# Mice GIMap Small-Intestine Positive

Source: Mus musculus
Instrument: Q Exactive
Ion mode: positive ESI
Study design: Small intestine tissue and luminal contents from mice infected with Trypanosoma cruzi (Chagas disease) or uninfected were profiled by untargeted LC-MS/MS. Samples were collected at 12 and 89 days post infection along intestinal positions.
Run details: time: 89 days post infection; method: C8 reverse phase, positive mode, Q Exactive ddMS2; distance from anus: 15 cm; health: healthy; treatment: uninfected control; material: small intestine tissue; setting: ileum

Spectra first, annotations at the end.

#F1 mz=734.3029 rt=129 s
56.0498/0.04
60.0447/0.04 "C2H6NO+"
70.0652/0.52 "C4H8N+"
84.0808/0.88 "C5H10N+"
88.0393/0.10 "C3H6NO2+"
129.1022/1.00 "C6H13N2O+"
185.0921/0.05 "C8H13N2O3+"
209.0921/0.07 "C10H13N2O3+"
213.0870/0.05 "C9H13N2O4+"
226.1186/0.20 "C10H16N3O3+"
244.1292/0.09 "C10H18N3O4+"
355.1610/0.05
362.1378/0.07
373.1715/0.05
734.3017/0.04 "precursor"
#F2 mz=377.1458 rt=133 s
53.0390/0.02 "C4H5+"
57.0338/0.08 "C3H5O+"
61.0287/0.04 "C2H5O2+"
69.0336/0.15 "C4H5O+"
70.0652/0.04
71.0492/0.04 "C4H7O+"
73.0284/0.03 "C3H5O2+"
75.0441/0.03 "C3H7O2+"
81.0335/0.04 "C5H5O+"
99.0441/0.05 "C5H7O2+"
172.0869/0.32 "C10H10N3+"
198.0661/0.07 "C11H8N3O+"
200.0820/0.06 "C11H10N3O+"
216.0768/0.18 "C11H10N3O2+"
243.0876/0.73 "C12H11N4O2+"
359.1351/0.03 "C17H19N4O5+ (H2O lost)"
377.1452/1.00 "precursor"
#F3 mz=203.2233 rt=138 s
58.0655/0.11 "C3H8N+"
72.0809/0.08 "C4H10N+"
84.0808/0.28 "C5H10N+"
86.0965/0.04
112.1122/1.00
129.1387/0.76 "C7H17N2+ (C3H10N2 lost)"
203.2232/0.15 "precursor"
#F4 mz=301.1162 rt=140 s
70.0653/0.04 "C4H8N+"
84.0807/0.02 "C5H10N+"
86.0965/0.02 "C5H12N+"
142.0627/0.01
154.0475/0.34 "C5H9NNaO3+"
188.0683/0.14 "C9H11NNaO2+"
255.1118/0.01
301.1158/1.00 "precursor"
#F5 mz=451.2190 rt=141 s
70.0652/0.17 "C4H8N+"
72.0808/0.05 "C4H10N+"
84.0444/0.03
84.0808/0.10 "C5H10N+"
86.0965/0.36 "C5H12N+"
110.0713/0.05 "C5H8N3+"
120.0808/1.00 "C8H10N+"
129.1022/0.07 "C6H13N2O+"
136.0758/0.03
143.1180/0.14 "C7H15N2O+"
171.1129/0.04 "C8H15N2O2+"
281.1133/0.24 "C13H17N2O5+"
#F6 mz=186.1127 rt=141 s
68.0496/0.06 "C4H6N+"
70.0289/0.09 "C3H4NO+"
70.0652/0.08 "C4H8N+"
80.0495/0.14 "C5H6N+"
84.0444/0.28 "C4H6NO+"
84.0808/0.24 "C5H10N+"
86.0964/0.10 "C5H12N+"
98.0601/0.11 "C5H8NO+ (C4H8O2 lost)"
112.1120/0.07 "C7H14N+ (C2H2O3 lost)"
122.0964/0.19 "C8H12N+ (CH2O2 + H2O lost)"
126.0550/0.17 "C6H8NO2+ (C3H8O lost)"
126.0913/0.08 "C7H12NO+ (C2H4O2 lost)"
138.0551/0.07 "C7H8NO2+ (C2H8O lost)"
140.0709/0.10 "C7H10NO2+ (C2H6O lost)"
140.1070/1.00 "C8H14NO+ (CH2O2 lost)"
140.1432/0.15
144.0655/0.09 "C6H10NO3+ (C3H6 lost)"
186.1126/0.58 "precursor"
#F7 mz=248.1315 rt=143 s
55.0546/0.05 "C4H7+"
57.0338/0.09 "C3H5O+"
58.9953/0.04 "C2H3S+"
61.0109/0.04
67.0544/0.23 "C5H7+"
71.0856/0.06 "C5H11+"
76.0216/0.11 "C2H6NS+"
81.0699/0.04 "C6H9+"
83.0856/0.03
89.0056/0.13 "C3H5OS+"
97.1013/0.04 "C7H13+"
105.0005/0.05 "C3H5O2S+"
109.1012/0.17 "C8H13+"
122.0270/0.64 "C3H8NO2S+"
127.1118/0.39 "C8H15O+"
159.0838/1.00 "C8H15OS+ (C3H7NO2 lost)"
248.1314/0.11 "precursor"
#F8 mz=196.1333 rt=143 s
60.0447/0.07 "C2H6NO+"
67.0544/0.05 "C5H7+"
81.0699/0.04
91.0542/0.03
109.0648/0.55 "C7H9O+ (C4H9NO lost)"
109.1012/0.20 "C8H13+ (C3H5NO2 lost)"
119.0856/0.04 "C9H11+ (C2H7NO2 lost)"
136.1122/0.14 "C9H14N+ (C2H4O2 lost)"
137.0962/0.53 "C9H13O+ (C2H5NO lost)"
154.1226/1.00 "C9H16NO+ (C2H2O lost)"
167.0940/0.04
196.1333/0.92 "precursor"
#F9 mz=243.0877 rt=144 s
70.0651/0.01
84.0444/0.01
86.0965/0.02
130.0650/0.01 "C9H8N+"
145.0760/0.05 "C9H9N2+ (C3H2N2O2 lost)"
170.0714/0.05 "C10H8N3+ (C2H3NO2 lost)"
172.0869/0.34 "C10H10N3+ (C2HNO2 lost)"
198.0662/0.15 "C11H8N3O+ (CH3NO lost)"
200.0818/0.05 "C11H10N3O+ (HNCO lost)"
216.0768/0.23 "C11H10N3O2+ (HCN lost)"
243.0877/1.00 "precursor"
#F10 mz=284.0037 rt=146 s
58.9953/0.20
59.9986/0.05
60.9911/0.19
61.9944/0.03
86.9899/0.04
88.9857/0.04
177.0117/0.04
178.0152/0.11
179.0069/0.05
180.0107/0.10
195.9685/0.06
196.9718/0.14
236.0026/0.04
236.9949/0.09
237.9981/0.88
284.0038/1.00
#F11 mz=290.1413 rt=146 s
56.0498/0.10 "C3H6N+"
58.9953/0.13 "C2H3S+"
67.0544/0.12 "C5H7+"
86.0059/0.13 "C3H4NS+"
91.0542/0.09 "C7H7+"
93.0699/0.16 "C7H9+"
97.0107/0.12 "C5H5S+"
107.0856/0.08 "C8H11+"
109.1012/0.11 "C8H13+"
132.0115/0.13 "C4H6NO2S+"
135.0805/0.10 "C9H11O+"
154.1227/0.14 "C9H16NO+"
186.1491/0.08 "C10H20NO2+"
212.1105/0.17 "C11H18NOS+ (C2H6O3 lost)"
244.1366/0.09 "C12H22NO2S+ (CH2O2 lost)"
258.1160/0.10 "C12H20NO3S+ (CH4O lost)"
273.1157/0.24 "C13H21O4S+ (NH3 lost)"
290.1422/1.00 "precursor"
#F12 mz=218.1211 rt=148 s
55.0546/0.25 "C4H7+"
58.9953/0.46 "C2H3S+"
67.0544/0.14 "C5H7+"
69.0700/0.13 "C5H9+"
76.0216/0.16 "C2H6NS+"
86.9900/0.21 "C3H3OS+"
87.0264/0.39 "C4H7S+"
88.0215/0.05 "C3H6NS+"
95.0856/0.50 "C7H11+"
97.1012/0.09 "C7H13+"
105.0006/0.11 "C3H5O2S+"
114.1278/0.68 "C7H16N+"
116.0529/0.08 "C5H10NS+"
129.0736/0.07 "C7H13S+ (C3H7NO2 lost)"
172.1155/0.32 "C9H18NS+ (CH2O2 lost)"
177.0113/0.07
201.0945/0.87 "C10H17O2S+ (NH3 lost)"
218.1209/1.00 "precursor"
#F13 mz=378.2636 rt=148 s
70.0652/0.02 "C4H8N+"
71.0857/0.02 "C5H11+"
94.0651/0.02 "C6H8N+"
108.0809/0.02 "C7H10N+"
120.0810/0.02 "C8H10N+"
134.0967/0.02 "C9H12N+"
137.0836/0.02
138.0915/0.23 "C8H12NO+"
152.1071/0.36 "C9H14NO+"
164.1072/0.02 "C10H14NO+"
178.1228/0.04 "C11H16NO+"
206.1545/0.02 "C13H20NO+"
208.1333/0.02 "C12H18NO2+"
234.1494/0.02 "C14H20NO2+"
244.0911/0.02
264.1595/0.02 "C15H22NO3+"
360.2541/0.02 "C22H34NO3+ (H2O lost)"
378.2640/1.00 "precursor"
#F14 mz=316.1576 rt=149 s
56.0498/0.08 "C3H6N+"
58.9953/0.09 "C2H3S+"
67.0544/0.13 "C5H7+"
79.0543/0.12 "C6H7+"
81.0699/0.15 "C6H9+"
82.0652/0.07 "C5H8N+"
86.0059/0.15 "C3H4NS+"
91.0543/0.13 "C7H7+"
93.0700/0.13 "C7H9+"
97.0107/0.09 "C5H5S+"
99.0264/0.09 "C5H7S+"
105.0700/0.07 "C8H9+"
132.0115/0.24 "C4H6NO2S+"
133.1012/0.10 "C10H13+"
177.1274/0.08 "C12H17O+"
270.1527/0.11 "C14H24NO2S+ (CH2O2 lost)"
298.1477/0.16 "C15H24NO3S+ (H2O lost)"
316.1579/1.00 "precursor"
#F15 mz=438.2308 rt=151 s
81.0699/0.07 "C6H9+"
85.0107/0.06 "C4H5S+"
86.0059/0.14 "C3H4NS+"
91.0542/0.09 "C7H7+"
105.0699/0.07 "C8H9+"
117.0698/0.07 "C9H9+"
131.0161/0.10 "C5H7O2S+"
131.0856/0.09 "C10H11+"
132.0114/0.34 "C4H6NO2S+"
208.1333/0.23 "C12H18NO2+"
215.1432/0.06 "C15H19O+"
234.1490/0.15 "C14H20NO2+"
299.2005/0.18 "C20H27O2+"
317.2112/0.16 "C20H29O3+"
324.1263/0.06 "C16H22NO4S+"
338.1419/0.28 "C17H24NO4S+"
420.2202/0.12 "C23H34NO4S+ (H2O lost)"
438.2307/1.00 "precursor"
#F16 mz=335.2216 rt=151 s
55.0546/0.38 "C4H7+"
79.0543/0.24 "C6H7+"
83.0491/0.26 "C5H7O+"
87.0441/0.29 "C4H7O2+"
91.0542/0.63 "C7H7+"
101.0598/0.54 "C5H9O2+"
105.0699/0.44 "C8H9+"
111.0441/0.33 "C6H7O2+"
117.0699/0.38 "C9H9+"
119.0856/0.79 "C9H11+"
129.0547/0.27 "C6H9O3+"
131.0856/0.31 "C10H11+"
133.1012/0.31 "C10H13+"
175.1482/0.29 "C13H19+"
187.1482/0.44 "C14H19+"
189.1638/1.00 "C14H21+"
299.2005/0.33 "C20H27O2+ (2 H2O lost)"
317.2110/0.56 "C20H29O3+ (H2O lost)"
#F17 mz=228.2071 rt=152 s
55.0546/0.10 "C4H7+"
57.0702/0.15 "C4H9+"
69.0700/0.12 "C5H9+"
70.0653/0.28 "C4H8N+"
72.0808/1.00 "C4H10N+"
81.0700/0.08 "C6H9+"
84.0445/0.10 "C4H6NO+"
84.0808/0.09 "C5H10N+"
86.0965/0.13 "C5H12N+"
95.0855/0.11 "C7H11+"
112.0505/0.09
114.0550/0.10
126.0550/0.13
156.1384/0.27 "C9H18NO+ (C3H8N2 lost)"
182.1174/0.52
183.1133/0.23
183.1492/0.50 "C10H19N2O+ (C2H7N lost)"
211.1080/0.18
#F18 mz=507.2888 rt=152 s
67.0545/0.04 "C5H7+"
68.0496/0.05 "C4H6N+"
70.0653/0.26 "C4H8N+"
79.0542/0.03 "C6H7+"
81.0700/0.04 "C6H9+"
84.0808/0.06 "C5H10N+"
86.0964/0.04 "C5H12N+"
91.0544/0.04 "C7H7+"
129.0699/0.04 "C10H9+"
131.0855/0.03 "C10H11+"
132.0810/0.04 "C9H10N+"
144.0809/0.04 "C10H10N+"
158.0968/0.04 "C11H12N+"
160.1121/0.04 "C11H14N+"
260.1646/0.05 "C16H22NO2+"
275.2130/0.04 "C17H27N2O+"
386.2692/0.10 "C24H36NO3+"
507.2891/1.00 "precursor"
#F19 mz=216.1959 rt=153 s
55.0546/0.81 "C4H7+"
57.0702/0.25 "C4H9+"
67.0545/0.17 "C5H7+"
69.0700/0.56 "C5H9+"
72.0808/0.16 "C4H10N+"
81.0700/0.47 "C6H9+"
83.0856/0.68 "C6H11+"
93.0699/0.25 "C7H9+"
95.0855/0.32 "C7H11+"
97.0649/0.22 "C6H9O+"
97.1013/0.41 "C7H13+"
107.0856/0.33 "C8H11+"
111.0805/0.22 "C7H11O+"
121.1012/0.28 "C9H13+ (C3H13NO2 lost)"
163.1482/1.00 "C12H19+ (2 H2O + NH3 lost)"
181.1587/0.57 "C12H21O+ (H2O + NH3 lost)"
198.1853/0.31 "C12H24NO+ (H2O lost)"
216.1961/0.18 "precursor"
#F20 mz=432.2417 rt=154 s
55.0546/0.34 "C4H7+"
62.0603/0.26 "C2H8NO+"
67.0544/0.59 "C5H7+"
70.0653/0.42 "C4H8N+"
79.0543/0.25 "C6H7+"
81.0700/0.31 "C6H9+"
83.0492/0.23 "C5H7O+"
83.0855/0.25 "C6H11+"
84.0809/0.27 "C5H10N+"
86.0965/0.25 "C5H12N+"
109.1013/0.50 "C8H13+"
139.1119/0.73 "C9H15O+"
155.1068/0.53 "C9H15O2+"
173.1174/0.38 "C9H17O3+"
211.1326/0.31 "C12H19O3+"
293.2114/1.00 "C18H29O3+"
311.2214/0.32 "C18H31O4+"
432.2416/0.25 "precursor"

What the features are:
F1 (734.3029): Ion formula C29H48N7O13S+; adduct and structure open. Class: Polypeptides.
F2 (377.1458): Riboflavin, C17H20N4O6, [M+H]+, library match (level 2). SMILES Cc1cc2nc3c(O)nc(=O)nc-3n(CC(O)C(O)C(O)CO)c2cc1C. Compound class: Pteridines and derivatives.
F3 (203.2233): Spermine, C10H26N4, [M+H]+, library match (level 2). SMILES NCCCNCCCCNCCCN. Belongs to Organic nitrogen compounds / Organonitrogen compounds.
F4 (301.1162): Likely formula C14H18N2O4 ([M+Na]+, ion C14H18N2NaO4+).
Ranked candidates for C14H18N2O4 [M+Na]+: 2-(2-acetamidopropanoylamino)-3-phenylpropanoic acid, CC(=O)NC(C)C(=O)NC(Cc1ccccc1)C(=O)O: 0.31; something else: 0.69
F5 (451.2190): Likely formula C21H30N4O7 ([M+H]+, ion C21H31N4O7+). Class: Polypeptides.
F6 (186.1127): Ion formula C9H16NO3+; adduct and structure open. Class: Carboxylic acids and derivatives.
F7 (248.1315): Likely formula C11H21NO3S ([M+H]+, ion C11H22NO3S+). Class: Carboxylic acids and derivatives.
Ranked candidates for C11H21NO3S [M+H]+: CCCCCC(=O)CCSCC(N)C(=O)O (in silico): 0.16; something else: 0.84
F8 (196.1333): Ion formula C11H18NO2+; adduct and structure open.
F9 (243.0877): [M+H]+ of lumichrome (C12H10N4O2); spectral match. Cc1cc2nc3[nH]c(=O)[nH]c(=O)c3nc2cc1C. Compound class: Organoheterocyclic compounds / Pteridines and derivatives.
F10 (284.0037): No confident match or formula.
F11 (290.1413): Likely formula C13H23NO4S ([M+H]+, ion C13H24NO4S+). Class: Carboxylic acids and derivatives.
Ranked candidates for C13H23NO4S [M+H]+: COC(=O)CCCCCCCC1NC(C(=O)O)CS1 (in silico): 0.19; something else: 0.81
F12 (218.1211): Likely formula C10H19NO2S ([M+H]+, ion C10H20NO2S+). Class: Carboxylic acids and derivatives.
Ranked candidates for C10H19NO2S [M+H]+: 2-hexyl-1,3-thiazolidine-4-carboxylic acid, CCCCCCC1NC(C(=O)O)CS1: 0.38; something else: 0.62
F13 (378.2636): Precursor ion composition C22H36NO4+; no structure assigned.
F14 (316.1576): Likely formula C15H25NO4S ([M+H]+, ion C15H26NO4S+). Class: Carboxylic acids and derivatives.
Ranked candidates for C15H25NO4S [M+H]+: O=C(O)CCCCCCC=CCCC1NC(C(=O)O)CS1 (in silico): 0.11; something else: 0.89
F15 (438.2308): Ion formula C23H36NO5S+; adduct and structure open.
F16 (335.2216): Ion formula C20H31O4+; adduct and structure open.
Ranked candidates for C20H32O5 [M+H-H2O]+: PGI2, CCCCCC(O)C=CC1C(O)CC2OC(=CCCCC(=O)O)CC21: 0.28; CCCCCC(O)C=CC1C(O)CC2OC(=CCCC(=O)O)CCC21: 0.06; something else: 0.66
F17 (228.2071): Ion formula C12H26N3O+; adduct and structure open.
F18 (507.2888): The ion is best explained as C27H43N2O5S+.
F19 (216.1959): Ion formula C12H26NO2+; adduct and structure open. Class: Fatty Acyls.
F20 (432.2417): Tentative composition C21H38NO6S+. This ion alone may not settle the call.
